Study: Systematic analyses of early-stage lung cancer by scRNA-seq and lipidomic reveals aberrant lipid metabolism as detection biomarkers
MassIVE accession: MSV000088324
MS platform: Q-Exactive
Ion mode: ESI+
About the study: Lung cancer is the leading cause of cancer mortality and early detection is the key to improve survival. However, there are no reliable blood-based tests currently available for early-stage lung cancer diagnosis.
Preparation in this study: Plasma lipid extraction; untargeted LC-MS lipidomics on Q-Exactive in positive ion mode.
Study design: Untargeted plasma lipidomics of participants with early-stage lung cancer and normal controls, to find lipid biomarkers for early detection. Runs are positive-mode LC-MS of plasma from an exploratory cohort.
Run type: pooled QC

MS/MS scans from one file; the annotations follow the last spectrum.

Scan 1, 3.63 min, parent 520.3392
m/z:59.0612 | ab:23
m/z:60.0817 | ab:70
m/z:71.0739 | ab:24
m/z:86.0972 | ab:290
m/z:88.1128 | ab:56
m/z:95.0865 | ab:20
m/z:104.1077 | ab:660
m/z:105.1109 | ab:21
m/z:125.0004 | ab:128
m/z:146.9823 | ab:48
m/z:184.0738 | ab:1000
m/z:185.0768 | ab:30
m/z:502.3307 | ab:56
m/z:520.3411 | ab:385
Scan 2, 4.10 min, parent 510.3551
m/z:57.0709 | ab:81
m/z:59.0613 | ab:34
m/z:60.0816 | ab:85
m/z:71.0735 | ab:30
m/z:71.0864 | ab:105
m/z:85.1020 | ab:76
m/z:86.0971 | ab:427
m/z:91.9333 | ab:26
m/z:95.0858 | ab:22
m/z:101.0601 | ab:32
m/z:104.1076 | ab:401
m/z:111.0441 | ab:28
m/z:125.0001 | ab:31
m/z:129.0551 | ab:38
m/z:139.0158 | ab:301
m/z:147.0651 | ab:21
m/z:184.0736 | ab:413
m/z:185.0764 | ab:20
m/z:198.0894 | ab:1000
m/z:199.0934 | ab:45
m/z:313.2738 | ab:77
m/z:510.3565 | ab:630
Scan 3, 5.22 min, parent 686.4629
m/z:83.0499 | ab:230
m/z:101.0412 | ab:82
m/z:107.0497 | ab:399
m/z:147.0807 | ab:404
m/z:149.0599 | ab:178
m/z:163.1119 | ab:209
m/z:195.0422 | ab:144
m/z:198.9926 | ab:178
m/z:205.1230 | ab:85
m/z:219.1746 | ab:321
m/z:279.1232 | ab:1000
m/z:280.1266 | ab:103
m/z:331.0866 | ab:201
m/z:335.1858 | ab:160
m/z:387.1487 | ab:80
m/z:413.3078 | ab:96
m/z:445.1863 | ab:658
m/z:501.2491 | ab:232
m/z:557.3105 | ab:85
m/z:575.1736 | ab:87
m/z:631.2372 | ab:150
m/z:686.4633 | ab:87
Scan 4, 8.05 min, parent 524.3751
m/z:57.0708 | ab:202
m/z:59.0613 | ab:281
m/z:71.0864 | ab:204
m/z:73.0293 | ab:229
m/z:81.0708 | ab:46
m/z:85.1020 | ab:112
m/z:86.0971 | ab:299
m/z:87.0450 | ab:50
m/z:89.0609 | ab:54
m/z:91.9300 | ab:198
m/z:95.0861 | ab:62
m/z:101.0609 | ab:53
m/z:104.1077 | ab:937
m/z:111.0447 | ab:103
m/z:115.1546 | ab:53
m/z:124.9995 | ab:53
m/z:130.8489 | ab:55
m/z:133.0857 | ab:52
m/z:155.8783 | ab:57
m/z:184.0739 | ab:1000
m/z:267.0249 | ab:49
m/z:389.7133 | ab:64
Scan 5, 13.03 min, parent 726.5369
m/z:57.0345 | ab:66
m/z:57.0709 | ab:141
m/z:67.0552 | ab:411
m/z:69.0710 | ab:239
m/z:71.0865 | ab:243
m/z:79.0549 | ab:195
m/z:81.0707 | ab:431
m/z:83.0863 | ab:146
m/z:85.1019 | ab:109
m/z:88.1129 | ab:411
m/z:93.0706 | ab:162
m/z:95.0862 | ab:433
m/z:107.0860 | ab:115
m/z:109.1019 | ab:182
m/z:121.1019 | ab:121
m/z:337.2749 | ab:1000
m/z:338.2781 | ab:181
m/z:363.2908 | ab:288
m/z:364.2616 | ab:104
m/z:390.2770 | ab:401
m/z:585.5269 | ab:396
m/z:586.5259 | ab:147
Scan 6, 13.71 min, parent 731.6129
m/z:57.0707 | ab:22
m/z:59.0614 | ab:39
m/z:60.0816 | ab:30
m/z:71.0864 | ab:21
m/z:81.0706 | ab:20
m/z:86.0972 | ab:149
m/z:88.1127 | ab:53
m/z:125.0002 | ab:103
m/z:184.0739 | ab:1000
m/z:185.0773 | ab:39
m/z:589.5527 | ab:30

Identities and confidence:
1 (520.3392): C26H51NO7P+; most likely C26H50NO7P as [M+H]+. No structure assigned.
Fragment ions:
- m/z 520.3411 C26H51NO7P+ (precursor)
- m/z 502.3307 C26H49NO6P+
- m/z 125.0004 C2H6O4P+
- m/z 104.1077 C5H14NO+
- m/z 88.1128 C5H14N+
- m/z 86.0972 C5H12N+
- m/z 60.0817 C3H10N+
2 (510.3551): Fragments are those of a lysophosphatidylcholine. Mass fits LPC 17:0, C25H52NO7P, as [M+H]+. Branching and the place of the chain on the backbone are not determined.
Fragment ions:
- m/z 510.3565 C25H53NO7P+ (precursor)
- m/z 313.2738 C19H37O3+
- m/z 198.0894 C6H17NO4P+
- m/z 139.0158 C3H8O4P+
- m/z 104.1076 C5H14NO+
- m/z 86.0971 C5H12N+
- m/z 85.1020 C6H13+
- m/z 71.0864 C5H11+
- m/z 60.0816 C3H10N+
- m/z 57.0709 C4H9+
3 (686.4629): C40H64NO8+; most likely C40H60O8 as [M+NH4]+. No structure assigned. Confidence 0.91.
Structure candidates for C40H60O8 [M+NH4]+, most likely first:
- 18% CC(C)(C)c1cc(CCC(=O)OCC2(COC(=O)CCc3cc(C(C)(C)C)c(O)c(C(C)(C)C)c3)COCOC2)cc(C(C)(C)C)c1O (in silico)
- 5% CC(COC=O)(COC(=O)CCc1cc(C(C)(C)C)c(O)c(C(C)(C)C)c1)COC(=O)CCc1cc(C(C)(C)C)c(O)c(C(C)(C)C)c1
- 77% other
Fragment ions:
- m/z 686.4633 C40H64NO8+ (precursor)
- m/z 557.3105 C32H45O8+
- m/z 501.2491 C28H37O8+
- m/z 445.1863 C24H29O8+
- m/z 413.3078 C27H41O3+
- m/z 387.1487 C21H23O7+
- m/z 335.1858 C19H27O5+
- m/z 279.1232 C15H19O5+
- m/z 219.1746 C15H23O+
- m/z 205.1230 C13H17O2+
- m/z 163.1119 C11H15O+
- m/z 149.0599 C9H9O2+
- m/z 147.0807 C10H11O+
- m/z 107.0497 C7H7O+
- m/z 83.0499 C5H7O+
4 (524.3751): Ion formula C26H55NO7P+; adduct and structure open. Likely class: Glycerophospholipids.
Fragment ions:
- m/z 124.9995 C2H6O4P+
- m/z 111.0447 C6H7O2+
- m/z 104.1077 C5H14NO+
- m/z 101.0609 C5H9O2+
- m/z 95.0861 C7H11+
- m/z 87.0450 C4H7O2+
- m/z 86.0971 C5H12N+
- m/z 85.1020 C6H13+
- m/z 81.0708 C6H9+
- m/z 73.0293 C3H5O2+
- m/z 71.0864 C5H11+
- m/z 57.0708 C4H9+
5 (726.5369): Ion formula C41H77NO7P+; adduct and structure open. Confidence 0.96.
Fragment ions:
- m/z 586.5259 C38H68NO3+
- m/z 585.5269 C39H69O3+
- m/z 390.2770 C20H41NO4P+
- m/z 364.2616 C18H39NO4P+
- m/z 363.2908 C23H39O3+
- m/z 337.2749 C21H37O3+
- m/z 121.1019 C9H13+
- m/z 109.1019 C8H13+
- m/z 107.0860 C8H11+
- m/z 95.0862 C7H11+
- m/z 93.0706 C7H9+
- m/z 88.1129 C5H14N+
- m/z 85.1019 C6H13+
- m/z 83.0863 C6H11+
- m/z 81.0707 C6H9+
- m/z 79.0549 C6H7+
- m/z 71.0865 C5H11+
- m/z 69.0710 C5H9+
- m/z 67.0552 C5H7+
- m/z 57.0709 C4H9+
- m/z 57.0345 C3H5O+
6 (731.6129): Ion formula C41H84N2O6P+; adduct and structure open. Confidence 1.00.
Fragment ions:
- m/z 88.1127 C5H14N+
- m/z 86.0972 C5H12N+
